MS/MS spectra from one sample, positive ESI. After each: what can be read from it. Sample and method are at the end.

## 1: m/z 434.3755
strong (>30%): 151.0756 [C9H11O2+] 416.3653 [C26H46N3O+ (H2O lost)]
medium (5-30%): 191.1068 [C12H15O2+] 150.0678 [C9H10O2+•] 152.0836 164.0835
Assignment: Level 4: C26H47N3O2 | [M+H]+. Eluted at 376 s.

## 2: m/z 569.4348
strong (>30%): 109.1014 [C8H13+]
medium (5-30%): 119.0858 [C9H11+] 95.0856 [C7H11+] 121.1016 [C9H13+] 127.1120 [C8H15O+] 157.1017 [C12H13+] 107.0857 [C8H11+] 145.1013 [C11H13+] 221.1541 [C14H21O2+] 105.0701 [C8H9+] 81.0701 [C6H9+] 133.1011 [C10H13+] 171.1169 [C13H15+] 147.1171 [C11H15+]
Assignment: Composition C40H57O2+; not identified further. Likely class: Prenol lipids. Confidence 1.00. Eluted at 388 s.

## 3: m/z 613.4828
strong (>30%): 613.4847 [precursor] 95.0858 [C7H11+] 81.0702 [C6H9+] 135.1170 [C10H15+] 109.1012 [C8H13+]
medium (5-30%): 335.2578 [C21H35O3+] 337.2736 [C21H37O3+] 121.1014 [C9H13+] 93.0700 [C7H9+] 133.1011 [C10H13+] 147.1170 [C11H15+] 145.1010 [C11H13+] 107.0854 [C8H11+] 595.4716 [C39H63O4+ (H2O lost)]
Assignment: Likely formula C39H64O5 ([M+H]+, ion C39H65O5+). Likely class: Glycerolipids. Confidence 0.95. Eluted at 367 s.

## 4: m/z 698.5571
strong (>30%): 262.2531 [C18H32N+]
medium (5-30%): 518.4941 [C34H64NO2+] 280.2635 [C18H34NO+] 94.0652 [C6H8N+] 500.4828 [C34H62NO+]
weak (<5%): 680.5463 [C40H74NO7+ (H2O lost)] 250.2533 [C17H32N+]
Assignment: Likely formula C40H75NO8 ([M+H]+, ion C40H76NO8+). Likely class: Sphingolipids. Confidence 0.99. Eluted at 384 s.

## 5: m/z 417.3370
strong (>30%): 153.0549 [C8H9O3+]
medium (5-30%): 193.0862 [C11H13O3+] 179.0705 [C10H11O3+] 417.3357 [precursor] 137.0599 [C8H9O2+] 207.1019 [C12H15O3+] 151.0756 [C9H11O2+] 85.1015 [C6H13+] 83.0858 [C6H11+] 189.0912 [C12H13O2+] 167.0708 [C9H11O3+]
weak (<5%): 175.0756 [C11H11O2+] 97.1014 [C7H13+] 165.0549 [C9H9O3+]
Assignment: Composition C27H45O3+; not identified further. Confidence 1.00. Eluted at 391 s.

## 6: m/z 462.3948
strong (>30%): 167.0705 [C9H11O3+] 431.3524 [C28H47O3+ (CH5N lost)]
medium (5-30%): 151.0755 [C9H11O2+] 207.1018 [C12H15O3+] 165.0913 [C10H13O2+] 193.0861 [C11H13O3+] 165.0549 [C9H9O3+] 179.0706 [C10H11O3+] 203.1071 [C13H15O2+] 85.1014 [C6H13+] 177.0911 [C11H13O2+] 221.1180 [C13H17O3+] 189.0914 [C12H13O2+] 413.3393
Assignment: C29H52NO3+ fits the precursor and fragments; [M+H]+ of C29H51NO3. Structure not assigned. Eluted at 393 s.

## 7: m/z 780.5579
strong (>30%): 184.0736 [C5H15NO4P+]
medium (5-30%): 323.2585 [C20H35O3+] 335.2578 [C21H35O3+] 81.0702 [C6H9+] 86.0968 [C5H12N+] 95.0855 [C7H11+] 109.1014 [C8H13+]
weak (<5%): 125.0001 [C2H6O4P+] 583.4716 601.4828 [C38H65O5+] 135.1169 [C10H15+] 79.0546 [C6H7+] 93.0701 [C7H9+]
Assignment: Fragments are those of a phosphatidylcholine. Mass fits PC 36:5, C44H78NO8P, as [M+H]+. Sum composition; the individual chains are not resolved. Eluted at 372 s.

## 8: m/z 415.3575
strong (>30%): 151.0756 [C9H11O2+] 177.0913 [C11H13O2+]
medium (5-30%): 191.1069 [C12H15O2+] 205.1227 [C13H17O2+] 165.0914 [C10H13O2+]
Assignment: Ion formula probably C28H47O2+. Likely class: Prenol lipids. Confidence 0.87. Eluted at 377 s.

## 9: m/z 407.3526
strong (>30%): 125.0599 [C7H9O2+] 389.3420 [C26H45O2+ (H2O lost)] 99.0442 [C5H7O2+] 407.3531 [precursor]
medium (5-30%): 95.0856 [C7H11+] 81.0703 [C6H9+] 83.0858 [C6H11+] 371.3315 [C26H43O+ (2 H2O lost)] 141.0547 [C7H9O3+] 97.1013 [C7H13+] 109.1012 [C8H13+] 193.1223 [C12H17O2+] 111.1172 [C8H15+] 137.1327 [C10H17+]
Assignment: Composition C26H47O3+; not identified further. Confidence 0.99. Eluted at 371 s.

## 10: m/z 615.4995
strong (>30%): 615.4976 [precursor] 81.0703 [C6H9+] 95.0856 [C7H11+]
medium (5-30%): 93.0700 [C7H9+] 133.1013 [C10H13+] 109.1013 [C8H13+] 135.1168 [C10H15+] 119.0856 [C9H11+] 121.1014 [C9H13+] 597.4897 [C39H65O4+ (H2O lost)] 337.2746 [C21H37O3+] 105.0698 [C8H9+] 107.0857 [C8H11+] 79.0545 [C6H7+]
Assignment: Composition C39H67O5+; not identified further. Likely class: Glycerolipids. Confidence 0.99. Eluted at 381 s.

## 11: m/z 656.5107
strong (>30%): 277.1798 [C17H25O3+] 589.4468 [C36H61O6+ (CH9NO2 lost)] 137.0598 [C8H9O2+] 313.2733 [C19H37O3+] 295.1903 [C17H27O4+]
medium (5-30%): 351.2174 [C20H31O5+] 249.1854 [C16H25O2+] 231.1747 [C16H23O+] 621.4745 [C37H65O7+ (H2O + NH3 lost)] 111.0442 [C6H7O2+] 203.1797 [C15H23+] 81.0702 [C6H9+] 95.0857 [C7H11+] 161.0964 [C11H13O+]
Assignment: Likely formula C37H66O8 ([M+NH4]+, ion C37H70NO8+). Confidence 0.99. Eluted at 374 s.

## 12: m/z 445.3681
strong (>30%): 139.0756 [C8H11O2+] 95.0857 [C7H11+] 165.0909 [C10H13O2+] 83.0859 [C6H11+] 81.0700 [C6H9+]
medium (5-30%): 97.1013 [C7H13+] 109.1012 [C8H13+] 107.0856 [C8H11+] 93.0702 [C7H9+] 307.2998 [C21H39O+] 121.1014 [C9H13+] 111.1169 [C8H15+] 165.0549 [C9H9O3+] 149.1325 [C11H17+]
Assignment: Composition C29H49O3+; not identified further. Confidence 0.98. Eluted at 370 s.

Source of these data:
Source: Cucumis melo (melon)
MS platform: Q Exactive
Sample metadata: material: leaves; treatment: co-inoculation Pseudomonas chlororaphis 1606 + Bacillus subtilis 3610; time: 5 days
Dataset: bacterized leaves
Repository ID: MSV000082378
